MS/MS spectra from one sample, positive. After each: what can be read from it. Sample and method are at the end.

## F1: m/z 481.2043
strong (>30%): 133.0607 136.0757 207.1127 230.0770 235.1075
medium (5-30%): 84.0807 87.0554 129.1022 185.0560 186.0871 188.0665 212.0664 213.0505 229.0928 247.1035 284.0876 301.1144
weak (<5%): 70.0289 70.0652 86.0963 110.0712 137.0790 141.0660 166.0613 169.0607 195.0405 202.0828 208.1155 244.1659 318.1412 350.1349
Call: Likely formula C20H28N6O8 ([M+H]+, ion C20H29N6O8+). Class: Polypeptides. Confidence 1.00. tR 1.5 min.
Chance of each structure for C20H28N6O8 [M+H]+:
- 0.21 CC(NC(=O)C(N)Cc1ccc(O)cc1)C(=O)NC(CC(N)=O)C(=O)NC(CC(N)=O)C(=O)O (in silico)
- 0.79 not listed
Peak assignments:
- 350.1349 = C16H20N3O6+ (C4H9N3O2 lost)
- 301.1144 = C11H17N4O6+ (C9H12N2O2 lost)
- 284.0876 = C11H14N3O6+ (C9H15N3O2 lost)
- 247.1035 = C8H15N4O5+
- 235.1075 = C12H15N2O3+
- 230.0770 = C8H12N3O5+
- 229.0928 = C8H13N4O4+
- 213.0505 = C8H9N2O5+
- 212.0664 = C8H10N3O4+
- 207.1127 = C11H15N2O2+
- 202.0828 = C7H12N3O4+
- 188.0665 = C6H10N3O4+
- 186.0871 = C7H12N3O3+
- 136.0757 = C8H10NO+
- 133.0607 = C4H9N2O3+
- 129.1022 = C6H13N2O+
- 110.0712 = C5H8N3+
- 87.0554 = C3H7N2O+
- 84.0807 = C5H10N+

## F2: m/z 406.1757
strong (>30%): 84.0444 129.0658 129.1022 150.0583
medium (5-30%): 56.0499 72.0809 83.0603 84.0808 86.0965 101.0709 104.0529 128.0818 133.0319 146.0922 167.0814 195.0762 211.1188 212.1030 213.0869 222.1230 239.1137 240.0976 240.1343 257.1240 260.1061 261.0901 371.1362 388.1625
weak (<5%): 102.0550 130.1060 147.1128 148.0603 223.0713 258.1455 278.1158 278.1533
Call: Likely formula C15H27N5O6S ([M+H]+, ion C15H28N5O6S+). Confidence 0.98. tR 1.5 min.
Chance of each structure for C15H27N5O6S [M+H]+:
- 0.48 Gln-Gln-Met, CSCCC(NC(=O)C(CCC(N)=O)NC(=O)C(N)CCC(N)=O)C(=O)O
- 0.52 not listed
Peak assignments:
- 278.1533 = C11H24N3O3S+ (C4H4N2O3 lost)
- 261.0901 = C10H17N2O4S+ (C5H11N3O2 lost)
- 260.1061 = C10H18N3O3S+ (C5H10N2O3 lost)
- 257.1240 = C10H17N4O4+ (C5H11NO2S lost)
- 240.1343 = C11H18N3O3+ (C4H10N2O3S lost)
- 240.0976 = C10H14N3O4+ (C5H14N2O2S lost)
- 239.1137 = C10H15N4O3+ (C5H13NO3S lost)
- 223.0713 = C10H11N2O4+ (C5H17N3O2S lost)
- 222.1230 = C11H16N3O2+ (C4H12N2O4S lost)
- 213.0869 = C9H13N2O4+ (C6H15N3O2S lost)
- 212.1030 = C9H14N3O3+ (C6H14N2O3S lost)
- 211.1188 = C9H15N4O2+ (C6H13NO4S lost)
- 195.0762 = C9H11N2O3+
- 167.0814 = C8H11N2O2+
- 150.0583 = C5H12NO2S+
- 148.0603 = C5H10NO4+
- 147.1128 = C6H15N2O2+
- 146.0922 = C5H12N3O2+
- 133.0319 = C5H9O2S+
- 129.1022 = C6H13N2O+
- 129.0658 = C5H9N2O2+
- 128.0818 = C5H10N3O+
- 104.0529 = C4H10NS+
- 101.0709 = C4H9N2O+
- 86.0965 = C5H12N+
- 84.0808 = C5H10N+
- 84.0444 = C4H6NO+
- 83.0603 = C4H7N2+
- 72.0809 = C4H10N+
- 56.0499 = C3H6N+

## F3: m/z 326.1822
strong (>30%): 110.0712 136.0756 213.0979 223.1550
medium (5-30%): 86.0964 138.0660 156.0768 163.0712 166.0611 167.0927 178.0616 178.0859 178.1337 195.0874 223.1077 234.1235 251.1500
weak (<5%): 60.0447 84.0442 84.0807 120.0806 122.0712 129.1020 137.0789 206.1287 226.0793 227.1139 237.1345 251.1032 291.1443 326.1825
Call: Likely formula C14H23N5O4 ([M+H]+, ion C14H24N5O4+). Class: Polypeptides. Confidence 0.93. tR 1.6 min.
Peak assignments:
- 326.1825 = C14H24N5O4+ precursor
- 251.1500 = C12H19N4O2+ (C2H5NO2 lost)
- 234.1235 = C12H16N3O2+ (C2H8N2O2 lost)
- 223.1550 = C11H19N4O+ (C3H5NO3 lost)
- 223.1077 = C11H15N2O3+ (C3H9N3O lost)
- 213.0979 = C8H13N4O3+ (C6H11NO lost)
- 195.0874 = C8H11N4O2+ (C6H13NO2 lost)
- 178.1337 = C10H16N3+ (C4H8N2O4 lost)
- 178.0859 = C10H12NO2+ (C4H12N4O2 lost)
- 178.0616 = C8H8N3O2+ (C6H16N2O2 lost)
- 167.0927 = C7H11N4O+ (C7H13NO3 lost)
- 166.0611 = C7H8N3O2+ (C7H16N2O2 lost)
- 163.0712 = C5H11N2O4+ (C9H13N3 lost)
- 156.0768 = C6H10N3O2+ (C8H14N2O2 lost)
- 138.0660 = C6H8N3O+ (C8H16N2O3 lost)
- 136.0756 = C8H10NO+ (C6H14N4O3 lost)
- 120.0806 = C8H10N+
- 110.0712 = C5H8N3+
- 86.0964 = C5H12N+
- 60.0447 = C2H6NO+

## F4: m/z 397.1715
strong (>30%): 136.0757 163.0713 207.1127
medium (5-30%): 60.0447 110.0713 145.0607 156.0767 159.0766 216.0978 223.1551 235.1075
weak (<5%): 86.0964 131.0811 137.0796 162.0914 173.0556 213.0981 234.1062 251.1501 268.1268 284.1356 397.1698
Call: Likely formula C17H24N4O7 ([M+H]+, ion C17H25N4O7+). Class: Polypeptides. Confidence 1.00. tR 1.6 min.
Chance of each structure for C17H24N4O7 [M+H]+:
- 0.16 CC(NC(=O)C(N)Cc1ccc(O)cc1)C(=O)NC(CO)C(=O)NCC(=O)O (in silico)
- 0.84 not listed
Peak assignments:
- 397.1698 = C17H25N4O7+ precursor
- 235.1075 = C12H15N2O3+ (C5H10N2O4 lost)
- 223.1551 = C11H19N4O+ (C6H6O6 lost)
- 216.0978 = C8H14N3O4+ (C9H11NO3 lost)
- 213.0981 = C8H13N4O3+ (C9H12O4 lost)
- 207.1127 = C11H15N2O2+ (C6H10N2O5 lost)
- 163.0713 = C5H11N2O4+
- 159.0766 = C6H11N2O3+
- 156.0767 = C6H10N3O2+
- 145.0607 = C5H9N2O3+
- 136.0757 = C8H10NO+
- 110.0713 = C5H8N3+
- 60.0447 = C2H6NO+

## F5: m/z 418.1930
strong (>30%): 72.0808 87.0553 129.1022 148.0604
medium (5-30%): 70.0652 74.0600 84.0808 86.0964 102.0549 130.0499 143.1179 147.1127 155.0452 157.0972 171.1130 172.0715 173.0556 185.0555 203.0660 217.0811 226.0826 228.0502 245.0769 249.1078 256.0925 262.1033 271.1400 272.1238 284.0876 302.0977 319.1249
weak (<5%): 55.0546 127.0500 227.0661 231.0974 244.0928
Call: Likely formula C16H27N5O8 ([M+H]+, ion C16H28N5O8+). Class: Polypeptides. Confidence 1.00. tR 1.5 min.
Chance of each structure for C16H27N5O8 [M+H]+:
- 0.20 CC(C)C(N)C(=O)NCC(=O)NC(CC(N)=O)C(=O)NC(CCC(=O)O)C(=O)O (in silico)
- 0.80 not listed
Peak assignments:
- 319.1249 = C11H19N4O7+ (C5H9NO lost)
- 302.0977 = C11H16N3O7+ (C5H12N2O lost)
- 284.0876 = C11H14N3O6+ (C5H14N2O2 lost)
- 272.1238 = C11H18N3O5+ (C5H10N2O3 lost)
- 271.1400 = C11H19N4O4+ (C5H9NO4 lost)
- 262.1033 = C9H16N3O6+ (C7H12N2O2 lost)
- 256.0925 = C10H14N3O5+ (C6H14N2O3 lost)
- 249.1078 = C9H17N2O6+ (C7H11N3O2 lost)
- 245.0769 = C9H13N2O6+ (C7H15N3O2 lost)
- 244.0928 = C9H14N3O5+ (C7H14N2O3 lost)
- 231.0974 = C9H15N2O5+ (C7H13N3O3 lost)
- 228.0502 = C9H10NO6+ (C7H18N4O2 lost)
- 227.0661 = C9H11N2O5+ (C7H17N3O3 lost)
- 226.0826 = C9H12N3O4+ (C7H16N2O4 lost)
- 217.0811 = C8H13N2O5+
- 203.0660 = C7H11N2O5+
- 185.0555 = C7H9N2O4+
- 173.0556 = C6H9N2O4+
- 172.0715 = C6H10N3O3+
- 171.1130 = C8H15N2O2+
- 157.0972 = C7H13N2O2+
- 155.0452 = C6H7N2O3+
- 148.0604 = C5H10NO4+
- 147.1127 = C6H15N2O2+
- 143.1179 = C7H15N2O+
- 130.0499 = C5H8NO3+
- 129.1022 = C6H13N2O+
- 127.0500 = C5H7N2O2+
- 102.0549 = C4H8NO2+
- 87.0553 = C3H7N2O+
- 86.0964 = C5H12N+
- 84.0808 = C5H10N+
- 74.0600 = C3H8NO+
- 72.0808 = C4H10N+
- 70.0652 = C4H8N+
- 55.0546 = C4H7+

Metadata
Species named by the depositors: Mammalia
Acquired on: Q Exactive
Preparation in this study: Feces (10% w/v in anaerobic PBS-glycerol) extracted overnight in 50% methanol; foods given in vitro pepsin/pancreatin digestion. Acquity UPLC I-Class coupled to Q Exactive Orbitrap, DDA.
Extract: 50% methanol
Material: in vitro digested food
Method: LC-MS/MS, Q Exactive, DDA
Dataset: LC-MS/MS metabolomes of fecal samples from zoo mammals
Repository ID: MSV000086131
